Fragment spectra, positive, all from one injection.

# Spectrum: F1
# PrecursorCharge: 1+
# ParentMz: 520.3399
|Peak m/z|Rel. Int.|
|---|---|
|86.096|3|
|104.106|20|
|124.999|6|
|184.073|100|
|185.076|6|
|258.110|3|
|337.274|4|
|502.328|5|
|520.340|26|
Fragments are those of a lysophosphatidylcholine. Mass fits LPC 18:2, C26H50NO7P, as [M+H]+. Eluted at 409 s.
Annotated peaks: 520.340 C26H51NO7P+ (precursor); 502.328 C26H49NO6P+; 184.073 C5H15NO4P+; 124.999 C2H6O4P+; 104.106 C5H14NO+

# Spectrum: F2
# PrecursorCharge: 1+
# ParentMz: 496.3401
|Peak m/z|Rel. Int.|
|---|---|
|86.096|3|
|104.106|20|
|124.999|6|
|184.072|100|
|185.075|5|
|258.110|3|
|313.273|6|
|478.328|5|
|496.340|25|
lysophosphatidylcholine; LPC 16:0; C24H50NO7P; [M+H]+. Eluted at 421 s.
Annotated peaks: 496.340 C24H51NO7P+ (precursor); 478.328 C24H49NO6P+; 313.273 C19H37O3+; 184.072 C5H15NO4P+; 124.999 C2H6O4P+; 104.106 C5H14NO+

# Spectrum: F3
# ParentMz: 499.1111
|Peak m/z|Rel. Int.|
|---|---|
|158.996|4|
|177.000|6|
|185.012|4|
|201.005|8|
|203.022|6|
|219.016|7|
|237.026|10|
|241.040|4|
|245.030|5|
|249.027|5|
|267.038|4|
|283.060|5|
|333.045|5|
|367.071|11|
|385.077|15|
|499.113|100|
No annotation. Eluted at 197 s.

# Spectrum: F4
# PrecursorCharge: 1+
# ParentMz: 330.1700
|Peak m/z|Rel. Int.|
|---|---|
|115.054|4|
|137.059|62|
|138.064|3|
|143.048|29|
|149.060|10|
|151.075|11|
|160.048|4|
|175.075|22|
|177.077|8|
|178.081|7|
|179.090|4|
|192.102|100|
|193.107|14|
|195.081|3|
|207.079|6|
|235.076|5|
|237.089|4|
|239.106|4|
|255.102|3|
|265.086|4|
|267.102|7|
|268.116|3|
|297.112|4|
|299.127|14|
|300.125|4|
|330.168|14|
[M+H]+, C19H23NO4, COc1ccc(CC2c3cc(O)c(OC)cc3CCN2C)cc1O, Reticuline [level 2]. (Organoheterocyclic compounds / Isoquinolines and derivatives). Eluted at 205 s.
Annotated peaks: 330.168 C19H24NO4+ (precursor); 299.127 C18H19O4+; 239.106 C16H15O2+; 192.102 C11H14NO2+ from *C1c2cc(O)c(OC)cc2CCN1C; 175.075 C11H11O2+; 151.075 C9H11O2+; 143.048 C10H7O+; 137.059 C8H9O2+ from *Cc1ccc(OC)c(O)c1; 115.054 C9H7+

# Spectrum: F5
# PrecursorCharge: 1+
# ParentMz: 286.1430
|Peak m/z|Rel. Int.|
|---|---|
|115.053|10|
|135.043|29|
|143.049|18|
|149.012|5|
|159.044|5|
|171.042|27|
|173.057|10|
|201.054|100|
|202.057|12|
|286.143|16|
[M+H]+ of Piperine (C17H19NO3); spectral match. O=C(C=CC=Cc1ccc2c(c1)OCO2)N1CCCCC1. Class: Alkaloids and derivatives. Eluted at 361 s.
Annotated peaks: 286.143 C17H20NO3+ (precursor); 201.054 C12H9O3+ from *C(=O)C=CC=Cc1ccc2c(c1)OCO2; 159.044 C10H7O2+; 143.049 C10H7O+; 135.043 C8H7O2+; 115.053 C9H7+

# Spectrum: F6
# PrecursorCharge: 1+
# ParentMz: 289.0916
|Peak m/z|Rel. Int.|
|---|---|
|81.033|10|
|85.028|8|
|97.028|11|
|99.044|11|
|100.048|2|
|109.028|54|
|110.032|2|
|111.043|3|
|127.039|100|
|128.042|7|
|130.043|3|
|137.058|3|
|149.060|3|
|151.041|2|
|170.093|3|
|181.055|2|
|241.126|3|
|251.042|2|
The ion is C12H17O8+. Estimated probability 1.00. Eluted at 20 s.
Annotated peaks: 127.039 C6H7O3+; 109.028 C6H5O2+; 99.044 C5H7O2+; 97.028 C5H5O2+; 85.028 C4H5O2+; 81.033 C5H5O+

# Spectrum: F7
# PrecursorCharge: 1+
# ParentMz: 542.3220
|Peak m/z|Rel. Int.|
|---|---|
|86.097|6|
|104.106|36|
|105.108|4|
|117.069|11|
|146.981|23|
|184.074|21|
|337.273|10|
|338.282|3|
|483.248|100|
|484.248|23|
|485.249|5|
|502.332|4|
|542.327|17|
Likely formula C26H50NO7P ([M+Na]+, ion C26H50NNaO7P+). Likely class: Glycerophospholipids. Estimated probability 0.99. Eluted at 411 s.
Annotated peaks: 483.248 C23H41NaO7P+; 337.273 C21H37O3+; 146.981 C2H5NaO4P+; 117.069 C9H9+; 104.106 C5H14NO+; 86.097 C5H12N+

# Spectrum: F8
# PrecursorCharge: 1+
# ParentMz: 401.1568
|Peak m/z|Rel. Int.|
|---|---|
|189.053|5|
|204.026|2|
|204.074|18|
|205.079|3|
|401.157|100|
Likely formula C20H26O7 ([M+Na]+, ion C20H26NaO7+). Estimated probability 0.96. Eluted at 230 s.
Chance of each structure for C20H26O7 [M+Na]+: 4,7,9,9'-Tetrahydroxy-3,3'-dimethoxy-8-O-4'-neolignan, COc1cc(C(O)C(CO)Oc2ccc(CCCO)cc2OC)ccc1O 0.48; none of these 0.52
Annotated peaks: 401.157 C20H26NaO7+ (precursor); 204.074 C10H13NaO3+•; 189.053 C11H9O3+

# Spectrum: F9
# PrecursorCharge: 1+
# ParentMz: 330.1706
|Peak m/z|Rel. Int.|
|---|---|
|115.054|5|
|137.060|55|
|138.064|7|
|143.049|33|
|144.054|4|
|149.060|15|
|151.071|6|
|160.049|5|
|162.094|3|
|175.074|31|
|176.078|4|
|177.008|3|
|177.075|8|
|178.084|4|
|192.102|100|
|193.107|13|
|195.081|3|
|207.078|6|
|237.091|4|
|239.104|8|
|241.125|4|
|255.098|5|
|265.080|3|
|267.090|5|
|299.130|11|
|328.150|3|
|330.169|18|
[M+H]+, C19H23NO4, COc1ccc(CC2c3cc(O)c(OC)cc3CCN2C)cc1O, Reticuline [level 2]. Class: Organoheterocyclic compounds / Isoquinolines and derivatives. Eluted at 203 s.
Annotated peaks: 330.169 C19H24NO4+ (precursor); 239.104 C16H15O2+; 192.102 C11H14NO2+ from *C1c2cc(O)c(OC)cc2CCN1C; 178.084 C10H12NO2+; 175.074 C11H11O2+; 149.060 C9H9O2+; 143.049 C10H7O+; 137.060 C8H9O2+ from *Cc1ccc(OC)c(O)c1; 115.054 C9H7+

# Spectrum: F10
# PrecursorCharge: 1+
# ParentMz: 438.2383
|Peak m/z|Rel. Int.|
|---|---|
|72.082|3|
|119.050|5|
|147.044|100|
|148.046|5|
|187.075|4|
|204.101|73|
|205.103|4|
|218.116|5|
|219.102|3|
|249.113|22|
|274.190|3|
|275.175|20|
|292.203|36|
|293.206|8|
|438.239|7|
Tentative: Dicoumaroyl Spermidine (C25H31N3O4, [M+H]+), O=C(C=Cc1ccc(O)cc1)NCCCCNCCCNC(=O)C=Cc1ccc(O)cc1, or a close isomer. (Benzenoids > Benzene and substituted derivatives). Eluted at 229 s.
Annotated peaks: 438.239 C25H32N3O4+ (precursor); 292.203 C18H28O3+•; 275.175 C16H23N2O2+; 274.190 C16H24N3O+; 204.101 C12H14NO2+; 147.044 C9H7O2+

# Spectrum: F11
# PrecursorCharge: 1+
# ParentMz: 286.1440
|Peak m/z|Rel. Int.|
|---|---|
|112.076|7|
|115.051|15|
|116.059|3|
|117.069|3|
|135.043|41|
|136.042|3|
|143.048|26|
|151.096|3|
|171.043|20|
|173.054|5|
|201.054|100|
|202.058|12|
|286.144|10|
Level 2: Piperine | C17H19NO3 | [M+H]+ | O=C(C=CC=Cc1ccc2c(c1)OCO2)N1CCCCC1. Compound class: Alkaloids and derivatives. Eluted at 366 s.
Annotated peaks: 286.144 C17H20NO3+ (precursor); 201.054 C12H9O3+ from *C(=O)C=CC=Cc1ccc2c(c1)OCO2; 171.043 C11H7O2+; 143.048 C10H7O+; 135.043 C8H7O2+; 117.069 C9H9+; 112.076 C6H10NO+ from *C(=O)N1CCCCC1

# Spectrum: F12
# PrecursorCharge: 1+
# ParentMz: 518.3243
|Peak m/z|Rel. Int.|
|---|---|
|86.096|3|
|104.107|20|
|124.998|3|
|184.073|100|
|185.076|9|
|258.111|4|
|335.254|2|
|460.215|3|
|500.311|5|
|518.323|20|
Fragments are those of a lysophosphatidylcholine. Mass fits LPC 18:3, C26H48NO7P, as [M+H]+. Eluted at 392 s.
Annotated peaks: 518.323 C26H49NO7P+ (precursor); 500.311 C26H47NO6P+; 258.111 C15H16NO3+; 184.073 C5H15NO4P+; 104.107 C5H14NO+

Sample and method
Source given for the study: food metagenome
Instrument: maXis
Study design: A reference collection of about 3500 food and beverage samples from the Global FoodOmics Project, analysed by untargeted LC-MS/MS to support a food-specific spectral search tool. The runs are not arranged as a controlled experiment with comparison groups.
Material: food and beverage
Method: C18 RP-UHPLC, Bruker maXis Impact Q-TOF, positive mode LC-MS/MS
Extract: ethanol
Project: Global Foodomics dataset 3500
MassIVE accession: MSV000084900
